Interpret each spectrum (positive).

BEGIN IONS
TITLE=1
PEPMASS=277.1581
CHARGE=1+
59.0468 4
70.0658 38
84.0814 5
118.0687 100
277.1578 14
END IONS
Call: C12H25N2O3S+; most likely C12H24N2O3S as [M+H]+. No structure assigned. Confidence 0.99. Retention time: 2.0 min.
Annotated peaks: 70.0658 = C4H8N+ | 84.0814 = C5H10N+ (C7H15NO3S lost) | 118.0687 = C5H12NS+ (C7H13NO3 lost) | 277.1578 = precursor

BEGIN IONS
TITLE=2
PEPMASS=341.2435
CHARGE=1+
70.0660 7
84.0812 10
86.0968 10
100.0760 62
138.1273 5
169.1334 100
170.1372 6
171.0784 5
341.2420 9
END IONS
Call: The ion is C18H33N2O4+. Confidence 0.96. Retention time: 2.5 min.
Annotated peaks: 70.0660 = C4H8N+ | 84.0812 = C5H10N+ | 86.0968 = C5H12N+ | 100.0760 = C5H10NO+ | 138.1273 = C9H16N+ | 169.1334 = C9H17N2O+ (C9H16O3 lost) | 341.2420 = precursor

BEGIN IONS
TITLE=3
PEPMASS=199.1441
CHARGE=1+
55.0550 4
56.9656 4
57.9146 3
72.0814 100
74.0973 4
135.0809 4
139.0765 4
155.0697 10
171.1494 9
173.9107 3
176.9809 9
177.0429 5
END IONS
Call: The ion is C10H19N2O2+. Confidence 1.00. Retention time: 2.6 min.
Annotated peaks: 55.0550 = C4H7+ (C6H12N2O2 lost) | 72.0814 = C4H10N+ (C6H9NO2 lost) | 74.0973 = C4H12N+ (C6H7NO2 lost) | 171.1494 = C9H19N2O+ (CO lost)
Structure candidates, most likely first: 3,6-Diisopropylpiperazine-2,5-dione, CC(C)C1NC(=O)C(C(C)C)NC1=O as [M+H]+ 0.18 | 3-propan-2-yl-6-propylpiperazine-2,5-dione, CCCC1NC(=O)C(C(C)C)NC1=O as [M+H]+ 0.04 | Valylvaline, CC(C)C(N)C(=O)NC(C(=O)O)C(C)C as [M+H-H2O]+ 0.04 | none of these 0.74

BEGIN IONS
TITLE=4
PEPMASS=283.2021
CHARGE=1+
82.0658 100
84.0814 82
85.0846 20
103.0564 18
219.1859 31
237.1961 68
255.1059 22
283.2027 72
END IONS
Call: The ion is C15H27N2O3+. Likely class: Carboxylic acids and derivatives. Confidence 0.96. Retention time: 2.6 min.
Annotated peaks: 82.0658 = C5H8N+ | 84.0814 = C5H10N+ (C10H17NO3 lost) | 219.1859 = C14H23N2+ (CH2O2 + H2O lost) | 237.1961 = C14H25N2O+ (CH2O2 lost) | 283.2027 = precursor

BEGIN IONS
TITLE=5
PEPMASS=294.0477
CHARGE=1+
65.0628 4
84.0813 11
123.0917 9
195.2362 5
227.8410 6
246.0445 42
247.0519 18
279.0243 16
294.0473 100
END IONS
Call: Level 4: C11H11N5OS2 | [M+H]+. Retention time: 2.3 min.
Annotated peaks: 246.0445 = C10H8N5OS+ (CH4S lost) | 247.0519 = C10H9N5OS+• | 279.0243 = C10H9N5OS2+• | 294.0473 = precursor

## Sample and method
Organism or sample type: Rattus norvegicus
Instrument: Q Exactive
Study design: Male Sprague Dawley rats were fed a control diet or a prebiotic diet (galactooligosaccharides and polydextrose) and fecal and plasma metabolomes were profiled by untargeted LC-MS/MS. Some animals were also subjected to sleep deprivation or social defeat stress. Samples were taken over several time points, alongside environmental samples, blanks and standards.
Latitude and longitude as deposited: 42.06 N, 87.67 W
Sleep: ad libitum
Extract: methanol-water methanol-water (1:1)
Material: feces
Strain: Sprague Dawley
Method: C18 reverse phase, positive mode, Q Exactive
Treatment: prebiotic diet (GOS and polydextrose)
Time: time point 3
Dataset: ONR Primary - Stool and Plasma
Tags: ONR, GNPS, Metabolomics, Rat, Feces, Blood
